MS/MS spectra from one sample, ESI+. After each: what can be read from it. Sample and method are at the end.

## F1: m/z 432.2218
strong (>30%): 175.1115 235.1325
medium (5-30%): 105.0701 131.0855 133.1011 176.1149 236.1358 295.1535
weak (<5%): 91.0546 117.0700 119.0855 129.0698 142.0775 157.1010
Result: C20H34NO9+; most likely C20H30O9 as [M+NH4]+. No structure assigned. Class: Carboxylic acids and derivatives. Estimated probability 0.99. Eluted at 3.9 min.
Annotated peaks: 295.1535 C16H23O5+ | 235.1325 C14H19O3+ | 175.1115 C12H15O+ | 157.1010 C12H13+ | 131.0855 C10H11+ | 117.0700 C9H9+ | 105.0701 C8H9+

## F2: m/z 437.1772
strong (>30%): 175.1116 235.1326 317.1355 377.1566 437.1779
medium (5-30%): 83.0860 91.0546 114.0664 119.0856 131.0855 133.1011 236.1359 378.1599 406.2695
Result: C20H30NaO9+; most likely C20H30O9 as [M+Na]+. No structure assigned. Estimated probability 0.97. Eluted at 3.9 min.
Chance of each structure for C20H30O9 [M+Na]+: C=C(CCOC(C)=O)CC1CC(OC(C)=O)C(OC(C)=O)C(CCOC(C)=O)O1 0.11 | CC(=O)OC(C)CC(CC(CC1CC2CC(CC(=O)O2)O1)OC(C)=O)OC(C)=O (in silico) 0.09 | CC(=O)OC(C)CC(CC(CC1CC(OC(C)=O)C=CO1)OC(C)=O)OC(C)=O (in silico) 0.05 | C=CC(CC(COC(C)=O)OC(C)=O)OC(C=C)CC(COC(C)=O)OC(C)=O 0.04 | something else 0.71
Annotated peaks: 437.1779 precursor | 377.1566 C18H26NaO7+ (loss of C2H4O2) | 317.1355 C16H22NaO5+ | 235.1326 C14H19O3+ | 175.1116 C12H15O+ | 131.0855 C10H11+ | 119.0856 C9H11+ | 91.0546 C7H7+ | 83.0860 C6H11+

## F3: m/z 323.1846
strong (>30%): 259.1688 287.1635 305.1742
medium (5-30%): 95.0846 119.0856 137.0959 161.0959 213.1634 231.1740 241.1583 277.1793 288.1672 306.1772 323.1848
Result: Composition C18H27O5+; not identified further. Estimated probability 1.00. Eluted at 3.9 min.
Annotated peaks: 323.1848 precursor | 305.1742 C18H25O4+ (loss of H2O) | 287.1635 C18H23O3+ (loss of 2 H2O) | 277.1793 C17H25O3+ (loss of CH2O2) | 259.1688 C17H23O2+ (loss of CH2O2 + H2O) | 241.1583 C17H21O+ (loss of CH6O4) | 231.1740 C16H23O+ (loss of C2H4O4) | 213.1634 C16H21+ | 161.0959 C11H13O+ | 137.0959 C9H13O+ | 119.0856 C9H11+

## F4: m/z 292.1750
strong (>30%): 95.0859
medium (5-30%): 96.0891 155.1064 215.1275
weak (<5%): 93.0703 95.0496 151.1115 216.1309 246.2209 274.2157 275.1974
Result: C13H26NO6+; most likely C13H22O6 as [M+NH4]+. No structure assigned. Estimated probability 0.96. Eluted at 3.9 min.
Annotated peaks: 215.1275 C11H19O4+ (loss of C2H7NO2) | 155.1064 C9H15O2+ | 151.1115 C10H15O+ | 95.0859 C7H11+

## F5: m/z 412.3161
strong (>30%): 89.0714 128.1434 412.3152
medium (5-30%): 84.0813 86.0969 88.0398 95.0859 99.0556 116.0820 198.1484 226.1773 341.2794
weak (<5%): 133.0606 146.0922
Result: Tentative composition C22H42N3O4+. Estimated probability 0.53. Eluted at 3.9 min.
Chance of each structure for C22H41N3O4 [M+H]+: CCCC(CCC)(NC)C(=O)NC(C(=O)N(C)CC=C(C)C(=O)OCC)C(C)C 0.15 | CCCNC(CC)(CC)C(=O)NC(C(=O)N(C)CC=C(C)C(=O)OCC)C(C)C 0.07 | something else 0.78
Annotated peaks: 412.3152 precursor | 341.2794 C19H37N2O3+ (loss of C3H5NO) | 198.1484 C11H20NO2+ | 146.0922 C5H12N3O2+ | 133.0606 C4H9N2O3+ | 128.1434 C8H18N+ | 116.0820 C4H10N3O+ | 99.0556 C4H7N2O+ | 95.0859 C7H11+ | 89.0714 C3H9N2O+ | 88.0398 C3H6NO2+ | 86.0969 C5H12N+ | 84.0813 C5H10N+

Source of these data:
Organism: Homo sapiens
Instrument: Q Exactive
Preparation in this study: Dry skin swabs extracted and analysed by LC-MS on a Q Exactive; injection and extraction blanks included.
Study design: Skin swabs from the left hip of two human corpses were collected at multiple time points during a forensic decomposition study. The design follows days since placement and the transition before and after body rupture.
This injection: material: skin swab, left hip (dry swab); time: 18 days since placement; clinical group: post rupture
Title: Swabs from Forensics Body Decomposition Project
Keywords: Corpse, Swab, Decomposition
